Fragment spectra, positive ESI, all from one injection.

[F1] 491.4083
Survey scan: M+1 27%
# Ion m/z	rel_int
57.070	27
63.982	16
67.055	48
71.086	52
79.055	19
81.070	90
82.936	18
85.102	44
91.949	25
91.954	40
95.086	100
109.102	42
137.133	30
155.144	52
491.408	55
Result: Composition C31H55O4+; not identified further. Eluted at 18.8 min. CE 27.5.
Peak assignments: 57.070 C4H9+ | 67.055 C5H7+ | 71.086 C5H11+ | 79.055 C6H7+ | 81.070 C6H9+ | 85.102 C6H13+ | 95.086 C7H11+ | 109.102 C8H13+ | 137.133 C10H17+ | 155.144 C10H19O+ | 491.408 C31H55O4+ (precursor)

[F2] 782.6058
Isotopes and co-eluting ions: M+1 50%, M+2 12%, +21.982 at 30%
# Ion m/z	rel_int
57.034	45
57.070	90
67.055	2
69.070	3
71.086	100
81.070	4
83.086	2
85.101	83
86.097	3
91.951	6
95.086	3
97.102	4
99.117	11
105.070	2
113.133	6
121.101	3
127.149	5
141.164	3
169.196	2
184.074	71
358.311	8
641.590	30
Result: Ion formula probably C45H85NO7P+. Another ion of the same compound would help confirm this. Eluted at 14.4 min. CE 27.5.
Peak assignments: 57.034 C3H5O+ | 57.070 C4H9+ | 71.086 C5H11+ | 81.070 C6H9+ | 85.101 C6H13+ | 99.117 C7H15+ | 113.133 C8H17+ | 127.149 C9H19+ | 184.074 C5H15NO4P+ | 358.311 C24H40NO+ | 641.590 C43H77O3+

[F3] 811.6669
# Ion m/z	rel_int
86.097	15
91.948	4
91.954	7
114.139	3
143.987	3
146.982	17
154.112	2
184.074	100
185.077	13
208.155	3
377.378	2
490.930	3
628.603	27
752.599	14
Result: Composition C45H93N2NaO6P+; not identified further. Another ion of the same compound would help confirm this. Eluted at 15.7 min. CE 27.5.
Peak assignments: 86.097 C5H12N+ | 146.982 C2H5NaO4P+ | 752.599 C42H84NNaO6P+ (loss of C3H9N)

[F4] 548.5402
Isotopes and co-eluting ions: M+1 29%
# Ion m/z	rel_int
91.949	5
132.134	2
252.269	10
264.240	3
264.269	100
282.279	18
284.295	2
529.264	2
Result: Head-group and chain ions give ceramide: Cer 18:1;O2/18:0, C36H71NO3, [M+H-H2O]+. Eluted at 12.8 min. CE 27.5.
Peak assignments: 252.269 C17H34N+ | 264.269 C18H34N+ | 282.279 C18H36NO+

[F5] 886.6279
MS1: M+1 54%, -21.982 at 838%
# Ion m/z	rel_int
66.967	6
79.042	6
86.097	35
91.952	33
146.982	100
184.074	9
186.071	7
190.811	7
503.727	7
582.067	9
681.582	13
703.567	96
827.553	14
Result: Ion C50H90NNaO8P+, likely [M+Na]+ of C50H90NO8P; structure open. Eluted at 13.1 min. CE 27.5.
Peak assignments: 86.097 C5H12N+ | 146.982 C2H5NaO4P+ | 827.553 C47H81NaO8P+ (loss of C3H9N)

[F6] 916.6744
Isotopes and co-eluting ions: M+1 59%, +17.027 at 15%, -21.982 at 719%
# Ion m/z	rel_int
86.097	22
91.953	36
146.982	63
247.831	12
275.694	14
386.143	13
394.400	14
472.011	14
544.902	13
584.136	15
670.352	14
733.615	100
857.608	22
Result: Lipid PC 44:4 (C52H96NO8P, [M+Na]+); chains and positions are not fixed. Another ion of the same compound would help confirm this. Eluted at 17.0 min. CE 27.5.
Peak assignments: 86.097 C5H12N+ | 146.982 C2H5NaO4P+ | 857.608 C49H87NaO8P+ (loss of C3H9N)

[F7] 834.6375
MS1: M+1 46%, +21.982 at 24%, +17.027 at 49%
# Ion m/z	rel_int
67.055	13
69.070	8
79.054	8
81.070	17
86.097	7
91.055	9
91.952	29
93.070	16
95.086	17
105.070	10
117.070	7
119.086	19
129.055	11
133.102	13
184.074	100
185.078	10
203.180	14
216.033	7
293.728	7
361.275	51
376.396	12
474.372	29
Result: Composition C49H89NO7P+; not identified further. Eluted at 16.2 min. CE 27.5.
Peak assignments: 67.055 C5H7+ | 69.070 C5H9+ | 79.054 C6H7+ | 81.070 C6H9+ | 86.097 C5H12N+ | 91.055 C7H7+ | 93.070 C7H9+ | 95.086 C7H11+ | 105.070 C8H9+ | 117.070 C9H9+ | 119.086 C9H11+ | 129.055 C6H9O3+ | 133.102 C10H13+ | 184.074 C5H15NO4P+ | 203.180 C15H23+ | 361.275 C23H37O3+ | 376.396 C26H50N+ | 474.372 C26H53NO4P+

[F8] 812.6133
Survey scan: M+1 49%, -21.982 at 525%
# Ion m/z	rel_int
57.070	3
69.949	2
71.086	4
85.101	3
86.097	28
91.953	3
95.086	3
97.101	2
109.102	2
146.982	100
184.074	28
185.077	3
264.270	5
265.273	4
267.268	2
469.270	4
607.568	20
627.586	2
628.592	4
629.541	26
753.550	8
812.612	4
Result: Lipid PC 36:0 (C44H88NO8P, [M+Na]+); chains and positions are not fixed. Another ion of the same compound would help confirm this. Eluted at 15.2 min. CE 27.5.
Peak assignments: 86.097 C5H12N+ | 146.982 C2H5NaO4P+ | 264.270 C18H34N+ | 812.612 C44H88NNaO8P+ (precursor)

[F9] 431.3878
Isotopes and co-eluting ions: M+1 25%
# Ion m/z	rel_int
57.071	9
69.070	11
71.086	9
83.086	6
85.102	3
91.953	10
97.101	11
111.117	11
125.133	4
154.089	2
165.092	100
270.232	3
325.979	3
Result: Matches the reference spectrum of alpha-Tocopherol. Formula C29H50O2, ion [M+H]+, structure Cc1c(C)c2c(c(C)c1O)CCC(C)(CCCC(C)CCCC(C)CCCC(C)C)O2. Chain isomers are possible. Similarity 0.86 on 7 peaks. Eluted at 15.0 min. CE 27.5.
Peak assignments: 57.071 C4H9+ | 71.086 C5H11+ | 83.086 C6H11+ | 97.101 C7H13+ | 111.117 C8H15+ | 125.133 C9H17+ | 165.092 C10H13O2+

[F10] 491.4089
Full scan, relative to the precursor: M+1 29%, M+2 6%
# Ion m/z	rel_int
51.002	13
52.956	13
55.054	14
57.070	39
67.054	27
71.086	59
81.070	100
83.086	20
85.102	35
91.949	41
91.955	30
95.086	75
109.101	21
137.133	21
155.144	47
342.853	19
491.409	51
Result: Composition C31H55O4+; not identified further. Eluted at 18.1 min. CE 27.5.
Peak assignments: 55.054 C4H7+ | 57.070 C4H9+ | 67.054 C5H7+ | 71.086 C5H11+ | 81.070 C6H9+ | 83.086 C6H11+ | 85.102 C6H13+ | 95.086 C7H11+ | 109.101 C8H13+ | 137.133 C10H17+ | 155.144 C10H19O+ | 491.409 C31H55O4+ (precursor)

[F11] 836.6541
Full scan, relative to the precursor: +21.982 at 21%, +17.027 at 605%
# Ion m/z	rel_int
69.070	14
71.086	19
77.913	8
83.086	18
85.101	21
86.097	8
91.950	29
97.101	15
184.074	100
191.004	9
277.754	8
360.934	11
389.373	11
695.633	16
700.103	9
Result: Precursor ion composition C49H91NO7P+; no structure assigned. Eluted at 16.6 min. CE 27.5.
Peak assignments: 69.070 C5H9+ | 71.086 C5H11+ | 83.086 C6H11+ | 85.101 C6H13+ | 86.097 C5H12N+ | 97.101 C7H13+ | 184.074 C5H15NO4P+ | 695.633 C47H83O3+

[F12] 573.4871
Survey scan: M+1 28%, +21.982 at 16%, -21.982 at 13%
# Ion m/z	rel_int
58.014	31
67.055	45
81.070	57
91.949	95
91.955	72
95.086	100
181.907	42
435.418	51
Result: Composition C35H66NaO4+; not identified further. Another ion of the same compound would help confirm this. Eluted at 18.8 min. CE 27.5.
Peak assignments: 67.055 C5H7+ | 81.070 C6H9+ | 95.086 C7H11+ | 435.418 C27H56NaO2+

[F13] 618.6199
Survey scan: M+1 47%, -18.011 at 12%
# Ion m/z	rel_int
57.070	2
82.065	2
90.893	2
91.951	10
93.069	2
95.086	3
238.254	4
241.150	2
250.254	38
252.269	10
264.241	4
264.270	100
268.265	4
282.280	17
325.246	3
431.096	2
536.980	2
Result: ceramide; Cer 41:1;O2; C41H81NO3; [M+H-H2O]+. Eluted at 17.5 min. CE 27.5.
Peak assignments: 250.254 C17H32N+ | 252.269 C17H34N+ | 264.270 C18H34N+ | 268.265 C17H34NO+ | 282.280 C18H36NO+

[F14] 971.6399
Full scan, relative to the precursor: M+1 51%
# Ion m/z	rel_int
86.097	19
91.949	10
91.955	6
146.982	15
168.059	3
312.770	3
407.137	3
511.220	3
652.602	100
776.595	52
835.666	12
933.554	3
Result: Unassigned. Eluted at 14.7 min. CE 27.5.

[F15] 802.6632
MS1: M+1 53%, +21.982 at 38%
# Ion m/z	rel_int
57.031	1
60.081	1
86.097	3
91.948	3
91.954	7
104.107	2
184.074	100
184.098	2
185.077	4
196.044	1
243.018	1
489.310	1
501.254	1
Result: Ion C46H93NO7P+, likely [M+H]+ of C46H92NO7P; structure open. Likely class: Glycerophospholipids. Eluted at 16.9 min. CE 27.5.
Peak assignments: 184.074 C5H15NO4P+

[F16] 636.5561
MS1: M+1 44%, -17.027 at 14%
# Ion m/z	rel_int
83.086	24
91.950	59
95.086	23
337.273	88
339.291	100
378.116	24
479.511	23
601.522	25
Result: Composition C39H74NO5+; not identified further. Eluted at 12.9 min. CE 27.5.
Peak assignments: 83.086 C6H11+ | 95.086 C7H11+ | 337.273 C21H37O3+ | 339.291 C21H39O3+ | 601.522 C39H69O4+ (loss of H2O + NH3)

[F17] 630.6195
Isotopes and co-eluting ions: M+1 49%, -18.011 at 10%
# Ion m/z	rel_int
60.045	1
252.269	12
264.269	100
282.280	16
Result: Ion C42H80NO2+, likely [M+H-H2O]+ of C42H81NO3; structure open. Eluted at 16.5 min. CE 27.5.
Peak assignments: 252.269 C17H34N+ | 264.269 C18H34N+ | 282.280 C18H36NO+

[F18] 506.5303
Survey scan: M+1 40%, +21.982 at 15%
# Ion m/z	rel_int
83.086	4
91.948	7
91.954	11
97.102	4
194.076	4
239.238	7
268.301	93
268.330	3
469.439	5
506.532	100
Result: Composition C34H68NO+; not identified further. Eluted at 14.2 min. CE 27.5.
Peak assignments: 83.086 C6H11+ | 97.102 C7H13+ | 239.238 C16H31O+ | 268.301 C18H38N+ | 506.532 C34H68NO+ (precursor)
Possible structures for C34H67NO [M+H]+ (probability): N-[(Z)-octadec-9-enyl]hexadecanamide, CCCCCCCCC=CCCCCCCCCNC(=O)CCCCCCCCCCCCCCC (0.39) | not listed (0.61)

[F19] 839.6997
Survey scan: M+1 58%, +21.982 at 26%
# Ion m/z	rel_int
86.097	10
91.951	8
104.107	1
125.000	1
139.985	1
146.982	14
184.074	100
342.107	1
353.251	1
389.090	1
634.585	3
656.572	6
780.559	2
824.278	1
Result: Ion C49H96N2O6P+, likely [M+H]+ of C49H95N2O6P; structure open. Eluted at 15.2 min. CE 27.5.
Peak assignments: 86.097 C5H12N+ | 184.074 C5H15NO4P+

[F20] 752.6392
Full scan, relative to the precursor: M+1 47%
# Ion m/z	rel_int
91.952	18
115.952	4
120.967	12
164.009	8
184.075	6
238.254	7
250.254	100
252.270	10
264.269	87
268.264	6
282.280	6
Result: Lipid HexCer 39:1;O2 (C45H87NO8, [M+H-H2O]+); chains and positions are not fixed. Eluted at 14.5 min. CE 27.5.
Peak assignments: 238.254 C16H32N+ | 250.254 C17H32N+ | 252.270 C17H34N+ | 264.269 C18H34N+ | 268.264 C17H34NO+ | 282.280 C18H36NO+

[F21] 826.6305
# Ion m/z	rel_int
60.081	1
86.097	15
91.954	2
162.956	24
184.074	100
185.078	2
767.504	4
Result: Ion C47H89NO8P+, likely [M+H]+ of C47H88NO8P; structure open. Eluted at 12.9 min. CE 27.5.
Peak assignments: 86.097 C5H12N+ | 184.074 C5H15NO4P+

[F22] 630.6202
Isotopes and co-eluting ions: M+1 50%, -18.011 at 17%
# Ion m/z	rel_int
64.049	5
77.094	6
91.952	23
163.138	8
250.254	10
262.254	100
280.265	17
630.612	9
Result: Ion C42H80NO2+, likely [M+H-H2O]+ of C42H81NO3; structure open. Eluted at 15.8 min. CE 27.5.
Peak assignments: 250.254 C17H32N+ | 262.254 C18H32N+ | 280.265 C18H34NO+

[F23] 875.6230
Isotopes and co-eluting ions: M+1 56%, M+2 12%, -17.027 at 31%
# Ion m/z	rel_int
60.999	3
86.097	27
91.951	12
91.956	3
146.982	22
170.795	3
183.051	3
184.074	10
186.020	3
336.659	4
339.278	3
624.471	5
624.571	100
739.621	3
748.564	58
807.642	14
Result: Not annotated. Eluted at 13.3 min. CE 27.5.

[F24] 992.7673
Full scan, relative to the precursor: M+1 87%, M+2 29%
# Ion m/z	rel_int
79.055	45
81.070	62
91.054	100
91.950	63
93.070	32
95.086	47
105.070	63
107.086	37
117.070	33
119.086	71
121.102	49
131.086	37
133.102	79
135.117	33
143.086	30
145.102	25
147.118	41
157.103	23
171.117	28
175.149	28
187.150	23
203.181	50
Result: Ion C65H102NO6+, likely [M+NH4]+ of C65H98O6; structure open. Eluted at 19.0 min. CE 27.5.
Peak assignments: 79.055 C6H7+ | 81.070 C6H9+ | 91.054 C7H7+ | 93.070 C7H9+ | 95.086 C7H11+ | 105.070 C8H9+ | 107.086 C8H11+ | 117.070 C9H9+ | 119.086 C9H11+ | 121.102 C9H13+ | 131.086 C10H11+ | 133.102 C10H13+ | 135.117 C10H15+ | 143.086 C11H11+ | 145.102 C11H13+ | 147.118 C11H15+ | 157.103 C12H13+ | 171.117 C13H15+ | 175.149 C13H19+ | 187.150 C14H19+ | 203.181 C15H23+

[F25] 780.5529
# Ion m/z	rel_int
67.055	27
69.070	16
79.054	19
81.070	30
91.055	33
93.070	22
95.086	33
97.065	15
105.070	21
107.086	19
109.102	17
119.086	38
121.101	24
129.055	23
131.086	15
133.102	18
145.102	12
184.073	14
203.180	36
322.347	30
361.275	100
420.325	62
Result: Composition C44H79NO8P+; not identified further. Likely class: Glycerophospholipids. Eluted at 14.9 min. CE 27.5.
Peak assignments: 67.055 C5H7+ | 69.070 C5H9+ | 79.054 C6H7+ | 81.070 C6H9+ | 91.055 C7H7+ | 93.070 C7H9+ | 95.086 C7H11+ | 97.065 C6H9O+ | 105.070 C8H9+ | 107.086 C8H11+ | 109.102 C8H13+ | 119.086 C9H11+ | 121.101 C9H13+ | 129.055 C6H9O3+ | 131.086 C10H11+ | 133.102 C10H13+ | 145.102 C11H13+ | 184.073 C5H15NO4P+ | 203.180 C15H23+ | 322.347 C22H44N+ | 361.275 C23H37O3+

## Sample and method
Organism or sample type: Mus musculus
Instrument: Thermo Q Exactive Orbitrap
Study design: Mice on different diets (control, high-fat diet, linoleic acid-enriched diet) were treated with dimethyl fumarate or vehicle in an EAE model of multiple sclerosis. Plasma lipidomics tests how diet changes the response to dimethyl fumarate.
Treatment: vehicle
Material: blood plasma
Medium: high-fat diet
Run details: diet: HFD; sample source: Plasma
Title: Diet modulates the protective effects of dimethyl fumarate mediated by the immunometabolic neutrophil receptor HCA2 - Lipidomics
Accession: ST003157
